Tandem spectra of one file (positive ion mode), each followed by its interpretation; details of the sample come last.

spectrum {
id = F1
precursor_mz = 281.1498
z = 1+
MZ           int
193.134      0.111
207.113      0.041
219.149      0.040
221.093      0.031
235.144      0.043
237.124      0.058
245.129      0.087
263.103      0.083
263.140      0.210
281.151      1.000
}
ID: The ion is C14H21N2O4+. Estimated probability 0.97. RT = 146 s.
Peaks: 281.151 precursor; 263.140 C14H19N2O3+; 245.129 C14H17N2O2+; 237.124 C12H17N2O3+; 235.144 C13H19N2O2+; 219.149 C13H19N2O+; 207.113 C11H15N2O2+; 193.134 C11H17N2O+

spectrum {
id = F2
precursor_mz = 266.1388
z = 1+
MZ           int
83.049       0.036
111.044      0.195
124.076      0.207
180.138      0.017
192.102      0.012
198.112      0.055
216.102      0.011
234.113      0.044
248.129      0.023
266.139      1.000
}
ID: The ion is C14H20NO4+. Estimated probability 0.99. RT = 146 s.
Peaks: 266.139 precursor; 248.129 C14H18NO3+; 234.113 C13H16NO3+; 216.102 C13H14NO2+; 198.112 C10H16NO3+; 192.102 C11H14NO2+; 180.138 C11H18NO+; 124.076 C7H10NO+; 111.044 C6H7O2+; 83.049 C5H7O+

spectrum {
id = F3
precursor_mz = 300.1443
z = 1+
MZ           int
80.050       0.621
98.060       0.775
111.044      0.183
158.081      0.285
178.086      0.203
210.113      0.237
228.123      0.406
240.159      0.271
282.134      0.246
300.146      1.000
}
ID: The ion is C14H22NO6+. Estimated probability 0.98. RT = 147 s.
Peaks: 300.146 precursor; 282.134 C14H20NO5+; 228.123 C11H18NO4+; 210.113 C11H16NO3+; 178.086 C10H12NO2+; 158.081 C7H12NO3+; 111.044 C6H7O2+; 98.060 C5H8NO+; 80.050 C5H6N+

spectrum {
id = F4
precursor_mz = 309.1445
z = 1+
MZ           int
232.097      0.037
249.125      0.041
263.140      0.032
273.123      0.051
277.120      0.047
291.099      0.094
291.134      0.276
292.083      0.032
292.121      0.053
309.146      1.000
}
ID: The ion is C15H21N2O5+. Estimated probability 1.00. RT = 148 s.
Peaks: 309.146 precursor; 291.134 C15H19N2O4+; 273.123 C15H17N2O3+; 263.140 C14H19N2O3+; 232.097 C13H14NO3+

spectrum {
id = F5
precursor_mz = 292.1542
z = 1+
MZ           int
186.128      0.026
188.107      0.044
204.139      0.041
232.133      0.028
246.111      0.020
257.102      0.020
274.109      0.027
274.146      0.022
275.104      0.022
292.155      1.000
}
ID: The ion is C16H22NO4+. Estimated probability 0.99. RT = 149 s.
Peaks: 292.155 precursor; 232.133 C14H18NO2+; 204.139 C13H18NO+; 188.107 C12H14NO+; 186.128 C13H16N+

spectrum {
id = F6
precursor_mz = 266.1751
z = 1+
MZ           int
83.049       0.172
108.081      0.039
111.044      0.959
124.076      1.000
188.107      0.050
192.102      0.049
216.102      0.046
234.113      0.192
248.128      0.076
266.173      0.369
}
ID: The ion is C15H24NO3+. Estimated probability 0.99. RT = 149 s.
Peaks: 266.173 precursor; 192.102 C11H14NO2+; 188.107 C12H14NO+; 124.076 C7H10NO+; 111.044 C6H7O2+; 83.049 C5H7O+

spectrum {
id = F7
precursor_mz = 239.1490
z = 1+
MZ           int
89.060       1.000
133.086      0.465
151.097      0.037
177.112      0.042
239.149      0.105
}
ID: The ion is C10H23O6+. Likely class: Organooxygen compounds. Estimated probability 1.00. RT = 151 s.
Peaks: 239.149 precursor; 177.112 C8H17O4+; 133.086 C6H13O3+; 89.060 C4H9O2+

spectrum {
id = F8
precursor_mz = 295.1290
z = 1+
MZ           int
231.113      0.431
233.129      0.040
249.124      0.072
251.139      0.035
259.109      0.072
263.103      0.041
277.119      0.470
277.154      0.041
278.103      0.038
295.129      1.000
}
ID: The ion is C14H19N2O5+. Estimated probability 1.00. RT = 152 s.
Peaks: 295.129 precursor; 278.103 C14H16NO5+; 277.119 C14H17N2O4+; 263.103 C13H15N2O4+; 259.109 C14H15N2O3+; 251.139 C13H19N2O3+; 249.124 C13H17N2O3+; 233.129 C13H17N2O2+; 231.113 C13H15N2O2+

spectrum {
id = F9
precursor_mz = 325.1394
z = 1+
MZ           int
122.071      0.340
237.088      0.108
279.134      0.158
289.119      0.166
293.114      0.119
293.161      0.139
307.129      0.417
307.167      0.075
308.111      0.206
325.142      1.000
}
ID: The ion is C15H21N2O6+. Estimated probability 0.99. RT = 156 s.
Peaks: 325.142 precursor; 307.129 C15H19N2O5+; 293.114 C14H17N2O5+; 289.119 C15H17N2O4+; 279.134 C14H19N2O4+; 237.088 C11H13N2O4+

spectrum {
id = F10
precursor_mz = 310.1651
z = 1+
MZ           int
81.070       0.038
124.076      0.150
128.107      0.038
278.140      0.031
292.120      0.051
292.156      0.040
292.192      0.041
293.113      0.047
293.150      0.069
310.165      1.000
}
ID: The ion is C16H24NO5+. Another ion of the same compound would help confirm this. Estimated probability 0.94. RT = 157 s.
Peaks: 310.165 precursor; 128.107 C7H14NO+; 124.076 C7H10NO+; 81.070 C6H9+

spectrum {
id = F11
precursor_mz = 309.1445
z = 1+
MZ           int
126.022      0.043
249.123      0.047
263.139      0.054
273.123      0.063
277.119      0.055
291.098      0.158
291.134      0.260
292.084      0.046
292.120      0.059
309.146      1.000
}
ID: The ion is C15H21N2O5+. Estimated probability 1.00. RT = 157 s.
Peaks: 309.146 precursor; 291.134 C15H19N2O4+; 277.119 C14H17N2O4+; 273.123 C15H17N2O3+; 263.139 C14H19N2O3+; 249.123 C13H17N2O3+

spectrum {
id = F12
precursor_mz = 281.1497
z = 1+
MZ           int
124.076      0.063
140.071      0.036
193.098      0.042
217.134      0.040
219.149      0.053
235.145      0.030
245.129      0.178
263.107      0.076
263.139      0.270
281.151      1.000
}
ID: The ion is C14H21N2O4+. Estimated probability 1.00. RT = 158 s.
Peaks: 281.151 precursor; 263.139 C14H19N2O3+; 245.129 C14H17N2O2+; 235.145 C13H19N2O2+; 219.149 C13H19N2O+; 217.134 C13H17N2O+; 193.098 C10H13N2O2+; 140.071 C7H10NO2+; 124.076 C7H10NO+

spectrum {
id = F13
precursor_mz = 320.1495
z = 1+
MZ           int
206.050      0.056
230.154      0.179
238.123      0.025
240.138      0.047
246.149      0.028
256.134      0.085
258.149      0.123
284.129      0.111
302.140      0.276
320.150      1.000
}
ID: Ion C17H22NO5+, likely [M+H]+ of C17H21NO5; structure open. Estimated probability 0.85. RT = 159 s.
Peaks: 320.150 precursor; 302.140 C17H20NO4+; 284.129 C17H18NO3+; 258.149 C16H20NO2+; 256.134 C16H18NO2+; 246.149 C15H20NO2+; 240.138 C16H18NO+; 238.123 C16H16NO+; 230.154 C15H20NO+
Candidates for C17H21NO5 [M+H]+, with the chance of each: C=C1CC(C2CCC3N2C(=O)CCC32CC(C)C(=O)O2)OC1=O 0.06; CCC1C2C(CCCN3C(=O)C=CC23O)OC12C=C(C)C(=O)O2 0.04; not listed 0.90

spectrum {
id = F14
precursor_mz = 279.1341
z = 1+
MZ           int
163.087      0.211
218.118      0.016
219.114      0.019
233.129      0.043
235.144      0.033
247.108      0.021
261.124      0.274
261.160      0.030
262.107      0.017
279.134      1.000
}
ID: The ion is C14H19N2O4+. Estimated probability 0.99. RT = 163 s.
Peaks: 279.134 precursor; 262.107 C14H16NO4+; 261.124 C14H17N2O3+; 247.108 C13H15N2O3+; 235.144 C13H19N2O2+; 233.129 C13H17N2O2+; 219.114 C12H15N2O2+; 218.118 C13H16NO2+; 163.087 C9H11N2O+

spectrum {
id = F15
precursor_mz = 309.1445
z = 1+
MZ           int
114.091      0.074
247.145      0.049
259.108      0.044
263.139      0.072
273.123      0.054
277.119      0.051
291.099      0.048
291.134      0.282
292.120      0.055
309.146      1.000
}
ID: The ion is C15H21N2O5+. Estimated probability 0.99. RT = 164 s.
Peaks: 309.146 precursor; 291.134 C15H19N2O4+; 277.119 C14H17N2O4+; 273.123 C15H17N2O3+; 263.139 C14H19N2O3+; 259.108 C14H15N2O3+; 247.145 C14H19N2O2+; 114.091 C6H12NO+

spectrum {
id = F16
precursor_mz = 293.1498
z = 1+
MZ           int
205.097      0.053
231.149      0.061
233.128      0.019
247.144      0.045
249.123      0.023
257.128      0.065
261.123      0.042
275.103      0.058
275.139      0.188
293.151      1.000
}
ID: The ion is C15H21N2O4+. Estimated probability 1.00. RT = 164 s.
Peaks: 293.151 precursor; 275.139 C15H19N2O3+; 261.123 C14H17N2O3+; 257.128 C15H17N2O2+; 249.123 C13H17N2O3+; 247.144 C14H19N2O2+; 233.128 C13H17N2O2+; 231.149 C14H19N2O+; 205.097 C11H13N2O2+

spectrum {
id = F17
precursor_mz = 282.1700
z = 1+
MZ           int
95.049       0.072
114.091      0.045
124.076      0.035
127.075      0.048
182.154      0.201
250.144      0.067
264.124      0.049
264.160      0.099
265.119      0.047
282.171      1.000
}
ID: The ion is C15H24NO4+. Estimated probability 0.99. RT = 169 s.
Peaks: 282.171 precursor; 264.160 C15H22NO3+; 250.144 C14H20NO3+; 182.154 C11H20NO+; 127.075 C7H11O2+; 124.076 C7H10NO+; 114.091 C6H12NO+; 95.049 C6H7O+
Candidates for C15H23NO4 [M+H]+, with the chance of each: 11-azaartemisinin, CC1CCC2C(C)C(O)=NC3OC4(C)CCC1C32OO4 0.10; ethyl 4-[bis(2-hydroxypropyl)amino]benzoate, CCOC(=O)c1ccc(N(CC(C)O)CC(C)O)cc1 0.04; not listed 0.86

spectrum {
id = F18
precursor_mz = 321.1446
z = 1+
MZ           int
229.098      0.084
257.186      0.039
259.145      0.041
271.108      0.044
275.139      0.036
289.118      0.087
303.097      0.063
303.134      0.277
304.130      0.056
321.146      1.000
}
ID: The ion is C16H21N2O5+. Estimated probability 1.00. RT = 169 s.
Peaks: 321.146 precursor; 303.134 C16H19N2O4+; 289.118 C15H17N2O4+; 275.139 C15H19N2O3+; 271.108 C15H15N2O3+; 259.145 C15H19N2O2+; 229.098 C13H13N2O2+

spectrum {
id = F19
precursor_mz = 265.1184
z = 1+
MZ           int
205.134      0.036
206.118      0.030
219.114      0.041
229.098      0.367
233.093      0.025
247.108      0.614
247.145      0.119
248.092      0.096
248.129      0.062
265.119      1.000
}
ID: The ion is C13H17N2O4+. Estimated probability 0.99. RT = 170 s.
Peaks: 265.119 precursor; 248.092 C13H14NO4+; 247.108 C13H15N2O3+; 233.093 C12H13N2O3+; 229.098 C13H13N2O2+; 206.118 C12H16NO2+

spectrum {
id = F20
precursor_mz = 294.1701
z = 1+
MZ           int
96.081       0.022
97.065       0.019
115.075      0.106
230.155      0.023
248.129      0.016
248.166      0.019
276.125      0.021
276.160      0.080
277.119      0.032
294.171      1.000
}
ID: The ion is C16H24NO4+. Estimated probability 1.00. RT = 171 s.
Peaks: 294.171 precursor; 276.160 C16H22NO3+; 248.129 C14H18NO3+; 230.155 C15H20NO+; 115.075 C6H11O2+; 97.065 C6H9O+; 96.081 C6H10N+

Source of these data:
MS platform: Q Exactive
Study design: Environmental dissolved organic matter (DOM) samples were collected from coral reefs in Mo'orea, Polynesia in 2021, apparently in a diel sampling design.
Material: DOM standard
Run type: standard
Dataset: Moorea2021 Diel PearlJam Recharge
Repository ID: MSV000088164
